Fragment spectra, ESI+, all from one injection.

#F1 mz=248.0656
m=86.0964;h=15 C5H12N+
m=120.0033;h=4
m=188.9924;h=100 C4H7NaO5P+
m=248.0657;h=36 C7H16NNaO5P+ precursor
Result: Ion formula C7H16NNaO5P+; adduct and structure open. This ion alone may not settle the call. Retention 91 s.

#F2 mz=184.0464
m=71.0240;h=4
m=86.0964;h=3
m=98.0349;h=11 C3H4N3O+
m=110.0712;h=9
m=113.0458;h=9
m=141.0407;h=100 C4H5N4O2+
m=156.0769;h=10
m=167.0199;h=13 C5H3N4O3+
m=184.0468;h=16 C5H6N5O3+ precursor
Result: Ion C5H6N5O3+, likely [M+H]+ of C5H5N5O3; structure open. Retention 110 s.
Possible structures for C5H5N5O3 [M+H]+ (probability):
  0.10 8-(hydroxyamino)-3,7-dihydropurine-2,6-dione, O=c1[nH]c(=O)c2[nH]c(NO)nc2[nH]1
  0.10 5-amino-3,7-dihydropurine-2,6,8-trione, NC12NC(=O)N=C1NC(=O)NC2=O
  0.05 2-amino-4-hydroxy-1,9-dihydropurine-6,8-dione, NC1=NC2(O)NC(=O)N=C2C(=O)N1
  0.04 NC(=O)N=C1C(=O)NC(=O)N=C1N (in silico)
  0.03 2-amino-2-hydroxy-1,9-dihydropurine-6,8-dione, NC1(O)N=C2NC(=O)N=C2C(=O)N1
  0.68 none of these

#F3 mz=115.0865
m=55.9347;h=10
m=59.0493;h=2
m=69.0337;h=3
m=70.0652;h=100 C4H8N+
m=72.0443;h=2
m=73.0476;h=4
m=73.9296;h=3
m=86.0712;h=8
m=87.0440;h=2
m=87.0684;h=7
m=87.0746;h=26
m=97.0760;h=6 C5H9N2+
m=98.0600;h=2
m=104.0819;h=2
m=105.0853;h=5
Result: Ion C5H11N2O+, likely [M+H]+ of C5H10N2O; structure open. Class: Carboxylic acids and derivatives. Retention 105 s.
Possible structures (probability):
  0.12 Ornithine, NCCCC(N)C(=O)O as [M+H-H2O]+
  0.09 prolinamide, NC(=O)C1CCCN1 as [M+H]+
  0.08 3-aminopiperidin-2-one, NC1CCCNC1=O as [M+H]+
  0.71 none of these

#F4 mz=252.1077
m=85.0284;h=8 C4H5O2+
m=86.0602;h=3
m=90.0549;h=100 C3H8NO2+
m=92.0819;h=3
m=97.0284;h=4 C5H5O2+
m=109.0282;h=6 C6H5O2+
m=121.9718;h=3
m=127.0389;h=38 C6H7O3+
m=132.0655;h=9 C5H10NO3+
m=170.0812;h=5 C8H12NO3+
m=173.0437;h=5 C7H9O5+
m=188.0912;h=9 C8H14NO4+
m=188.1071;h=3
m=198.0755;h=8 C9H12NO4+
m=206.1015;h=5 C8H16NO5+
m=216.0865;h=24 C9H14NO5+
m=234.0971;h=32 C9H16NO6+
m=252.1070;h=12 C9H18NO7+ precursor
Result: Ion C9H18NO7+, likely [M+H]+ of C9H17NO7; structure open. Retention 99 s.
Possible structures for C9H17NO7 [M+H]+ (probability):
  0.09 CC(NC(C=O)C(O)C(O)C(O)CO)C(=O)O
  0.06 N-(1-deoxy-fructopyranos-1-yl)-alanine betaine, CC(NCC1(O)OCC(O)C(O)C1O)C(=O)O
  0.05 N-(1-Deoxy-1-fructosyl)alanine, CC(NCC1(O)OC(CO)C(O)C1O)C(=O)O
  0.80 none of these

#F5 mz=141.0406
m=55.0294;h=3 C2H3N2+
m=55.9456;h=1
m=62.9293;h=1
m=69.0086;h=1 C2HN2O+
m=69.9924;h=1 C2NO2+
m=70.0400;h=15
m=71.0240;h=7 C2H3N2O+
m=72.9374;h=1
m=81.0447;h=3
m=85.0759;h=1
m=95.0489;h=1
m=95.0606;h=1
m=96.0441;h=1
m=98.0349;h=15 C3H4N3O+
m=109.0389;h=1
m=112.9670;h=1
m=113.0458;h=9
m=113.9633;h=1
m=114.0300;h=1 C3H4N3O2+
m=116.9718;h=2
m=117.9455;h=1
m=123.0549;h=1
m=124.0140;h=1 C4H2N3O2+
m=130.9785;h=1
m=135.9564;h=1
m=141.0407;h=100 C4H5N4O2+ precursor
Result: Ion formula C4H5N4O2+; adduct and structure open. Possibly formed in the source. Co-elutes with F2, which gives this ion as a fragment: possibly formed in the source. Retention 109 s.

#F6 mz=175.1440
m=60.0559;h=23
m=70.0652;h=21 C4H8N+
m=73.0284;h=100 C3H5O2+
m=112.0870;h=3
m=116.0705;h=82 C5H10NO2+
m=130.0974;h=8
m=158.0924;h=9
m=175.1438;h=64 C8H19N2O2+ precursor
Result: Ion C8H19N2O2+, likely [M+H]+ of C8H18N2O2; structure open. Retention 90 s.
Possible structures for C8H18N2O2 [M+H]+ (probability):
  0.17 2-amino-5-(propan-2-ylamino)pentanoic acid, CC(C)NCCCC(N)C(=O)O
  0.83 none of these

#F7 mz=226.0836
m=60.0810;h=4 C3H10N+
m=86.0963;h=17 C5H12N+
m=98.9840;h=1 H4O4P+
m=104.1070;h=9 C5H14NO+
m=124.9992;h=1 C2H6O4P+
m=167.0105;h=17 C4H8O5P+
m=184.0733;h=15 C5H15NO4P+
m=226.0836;h=100 C7H17NO5P+ precursor
Result: Ion formula C7H17NO5P+; adduct and structure open. Retention 93 s.
Possible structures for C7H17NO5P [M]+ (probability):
  0.10 2-[acetyloxy(hydroxy)phosphoryl]oxyethyl-trimethylazanium, CC(=O)OP(=O)(O)OCC[N+](C)(C)C
  0.07 2-[hydroxy(2-oxoethoxy)phosphoryl]oxyethyl-trimethylazanium, C[N+](C)(C)CCOP(=O)(O)OCC=O
  0.83 none of these

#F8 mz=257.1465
m=86.0963;h=2
m=104.1069;h=9 C5H14NO+
m=140.0681;h=100 C5H11NNaO2+
m=184.0732;h=11
m=224.0679;h=22
m=257.1467;h=10 C10H22N2NaO4+ precursor
Result: Ion formula C10H22N2NaO4+; adduct and structure open. Class: Carboxylic acids and derivatives. Retention 99 s.

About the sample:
Species: Homo sapiens
Sample: material: serum; method: LC-MS/MS positive, data-dependent MS2 setting IE1
Project: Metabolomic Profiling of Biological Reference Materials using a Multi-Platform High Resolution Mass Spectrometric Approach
Tags: Metabolomics, Biofluid
MassIVE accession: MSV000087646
